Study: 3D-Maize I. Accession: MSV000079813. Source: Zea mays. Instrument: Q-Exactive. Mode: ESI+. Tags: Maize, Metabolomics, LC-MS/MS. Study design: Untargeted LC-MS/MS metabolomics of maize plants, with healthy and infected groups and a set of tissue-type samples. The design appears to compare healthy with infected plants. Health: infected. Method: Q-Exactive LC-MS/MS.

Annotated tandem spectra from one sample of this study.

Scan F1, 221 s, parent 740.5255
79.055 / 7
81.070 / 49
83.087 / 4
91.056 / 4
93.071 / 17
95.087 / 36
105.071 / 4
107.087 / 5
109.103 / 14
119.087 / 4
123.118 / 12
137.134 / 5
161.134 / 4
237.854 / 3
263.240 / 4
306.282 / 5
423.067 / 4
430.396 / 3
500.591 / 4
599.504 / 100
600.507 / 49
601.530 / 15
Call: Lipid: PE 36:4 (C41H74NO8P, [M+H]+).
Peak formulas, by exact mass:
79.055 C6H7+
81.070 C6H9+
83.087 C6H11+
105.071 C8H9+
123.118 C9H15+
599.504 C39H67O4+

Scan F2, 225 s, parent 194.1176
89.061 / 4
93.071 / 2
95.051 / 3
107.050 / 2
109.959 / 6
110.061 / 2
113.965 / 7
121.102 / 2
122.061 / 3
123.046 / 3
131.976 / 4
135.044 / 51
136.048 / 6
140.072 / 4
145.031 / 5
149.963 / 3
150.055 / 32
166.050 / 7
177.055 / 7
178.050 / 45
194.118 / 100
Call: Composition C11H16NO2+; not identified further.
Peak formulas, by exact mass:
107.050 C7H7O+
135.044 C8H7O2+
150.055 C8H8NO2+
194.118 C11H16NO2+ (precursor)

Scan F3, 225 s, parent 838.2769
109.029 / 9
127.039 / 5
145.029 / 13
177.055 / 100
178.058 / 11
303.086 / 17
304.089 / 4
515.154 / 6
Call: [M+NH4]+ of C38H44O20: Smiglaside C (Not validated), COc1cc(C=CC(=O)OCC2OC(CO)(OC3OC(COC(C)=O)C(OC(C)=O)C(O)C3OC(C)=O)C(OC(=O)C=Cc3ccc(O)c(OC)c3)C2O)ccc1O, or an isomer much like it. Class: Carboxylic acids and derivatives.
Possible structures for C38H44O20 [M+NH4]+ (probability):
Smiglaside C (Not validated), COc1cc(C=CC(=O)OCC2OC(CO)(OC3OC(COC(C)=O)C(OC(C)=O)C(O)C3OC(C)=O)C(OC(=O)C=Cc3ccc(O)c(OC)c3)C2O)ccc1O 0.35
COc1cc(C=CC(=O)OCC2OC(COC(C)=O)(OC3OC(COC(C)=O)C(O)C(O)C3O)C(OC(=O)C=Cc3ccc(O)c(OC)c3)C2OC(C)=O)ccc1O 0.03
other 0.62
Peak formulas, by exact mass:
109.029 C6H5O2+
127.039 C6H7O3+
145.029 C9H5O2+
177.055 C10H9O3+
303.086 C16H15O6+
515.154 C26H27O11+

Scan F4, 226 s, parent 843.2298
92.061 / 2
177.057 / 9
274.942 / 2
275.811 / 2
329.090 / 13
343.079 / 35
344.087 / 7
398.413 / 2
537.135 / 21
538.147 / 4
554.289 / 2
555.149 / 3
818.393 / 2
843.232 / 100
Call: [M+Na]+ of C38H44O20: Smiglaside C (Not validated), COc1cc(C=CC(=O)OCC2OC(CO)(OC3OC(COC(C)=O)C(OC(C)=O)C(O)C3OC(C)=O)C(OC(=O)C=Cc3ccc(O)c(OC)c3)C2O)ccc1O, or an isomer much like it. Class: Carboxylic acids and derivatives.
Possible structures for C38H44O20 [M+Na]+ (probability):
Smiglaside C (Not validated), COc1cc(C=CC(=O)OCC2OC(CO)(OC3OC(COC(C)=O)C(OC(C)=O)C(O)C3OC(C)=O)C(OC(=O)C=Cc3ccc(O)c(OC)c3)C2O)ccc1O 0.42
COc1cc(C=CC(=O)OCC2OC(COC(C)=O)(OC3OC(COC(C)=O)C(O)C(O)C3OC(C)=O)C(OC(=O)C=Cc3ccc(O)c(OC)c3)C2O)ccc1O 0.04
other 0.54
Peak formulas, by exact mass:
343.079 C16H16NaO7+
344.087 C16H17NaO7+•
843.232 C38H44NaO20+ (precursor)

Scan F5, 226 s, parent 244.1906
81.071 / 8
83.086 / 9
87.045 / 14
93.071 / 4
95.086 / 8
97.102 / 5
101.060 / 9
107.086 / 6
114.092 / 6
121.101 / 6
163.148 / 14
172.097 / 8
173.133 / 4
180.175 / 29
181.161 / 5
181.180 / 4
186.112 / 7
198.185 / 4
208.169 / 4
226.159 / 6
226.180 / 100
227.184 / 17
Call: C13H26NO3+; most likely C13H25NO3 as [M+H]+. No structure assigned. Class: Fatty Acyls.
Possible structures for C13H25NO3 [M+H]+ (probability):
13-amino-13-oxotridecanoic acid, NC(=O)CCCCCCCCCCCC(=O)O (in silico) 0.21
other 0.79
Peak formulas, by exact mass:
81.071 C6H9+
83.086 C6H11+
87.045 C4H7O2+
95.086 C7H11+
97.102 C7H13+
101.060 C5H9O2+
107.086 C8H11+
114.092 C6H12NO+
121.101 C9H13+
163.148 C12H19+
172.097 C8H14NO3+
173.133 C13H17+
180.175 C12H22N+
186.112 C9H16NO3+
208.169 C13H22NO+
226.180 C13H24NO2+

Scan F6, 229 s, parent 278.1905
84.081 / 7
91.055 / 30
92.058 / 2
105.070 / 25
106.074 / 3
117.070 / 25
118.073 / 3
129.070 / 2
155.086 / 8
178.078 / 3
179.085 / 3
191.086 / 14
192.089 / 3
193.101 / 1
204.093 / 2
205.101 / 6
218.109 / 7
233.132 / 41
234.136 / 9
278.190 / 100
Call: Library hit: Amitriptyline; C20H23N; [M+H]+; CN(C)CCC=C1c2ccccc2CCc2ccccc21. Isomers are not excluded. Class: Benzenoids / Dibenzocycloheptenes.
Peak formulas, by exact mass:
84.081 C5H10N+
91.055 C7H7+ benzyl/tropylium
105.070 C8H9+
117.070 C9H9+
129.070 C10H9+
155.086 C12H11+
179.085 C14H11+
191.086 C15H11+
193.101 C15H13+
205.101 C16H13+ (*C=C1c2ccccc2CCc2ccccc21)
218.109 C17H14+•
233.132 C18H17+
278.190 C20H24N+ (precursor)

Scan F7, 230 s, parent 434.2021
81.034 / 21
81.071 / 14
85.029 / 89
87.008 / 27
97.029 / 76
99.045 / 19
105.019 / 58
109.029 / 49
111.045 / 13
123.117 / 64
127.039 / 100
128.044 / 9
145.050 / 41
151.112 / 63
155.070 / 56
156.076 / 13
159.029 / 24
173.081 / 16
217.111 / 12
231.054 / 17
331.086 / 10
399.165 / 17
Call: C19H32NO10+; most likely C19H28O10 as [M+NH4]+. No structure assigned.
Peak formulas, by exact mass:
81.034 C5H5O+
81.071 C6H9+
85.029 C4H5O2+
87.008 C3H3O3+
97.029 C5H5O2+
99.045 C5H7O2+
105.019 C3H5O4+
109.029 C6H5O2+
111.045 C6H7O2+
123.117 C9H15+
127.039 C6H7O3+
145.050 C6H9O4+
151.112 C10H15O+
155.070 C8H11O3+
159.029 C6H7O5+
173.081 C8H13O4+
217.111 C13H15NO2+•
231.054 C12H9NO4+•
399.165 C19H27O9+

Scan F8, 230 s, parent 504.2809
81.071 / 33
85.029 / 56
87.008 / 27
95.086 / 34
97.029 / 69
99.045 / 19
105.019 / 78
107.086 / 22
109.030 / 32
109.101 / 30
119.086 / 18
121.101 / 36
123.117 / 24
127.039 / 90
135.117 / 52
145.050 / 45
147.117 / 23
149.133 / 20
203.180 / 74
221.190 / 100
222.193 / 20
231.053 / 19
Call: C24H42NO10+; most likely C24H38O10 as [M+NH4]+. No structure assigned.
Peak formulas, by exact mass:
81.071 C6H9+
85.029 C4H5O2+
87.008 C3H3O3+
95.086 C7H11+
97.029 C5H5O2+
99.045 C5H7O2+
105.019 C3H5O4+
107.086 C8H11+
109.101 C8H13+
119.086 C9H11+
121.101 C9H13+
123.117 C9H15+
127.039 C6H7O3+
135.117 C10H15+
145.050 C6H9O4+
147.117 C11H15+
149.133 C11H17+
203.180 C15H23+
221.190 C15H25O+
231.053 C12H9NO4+•
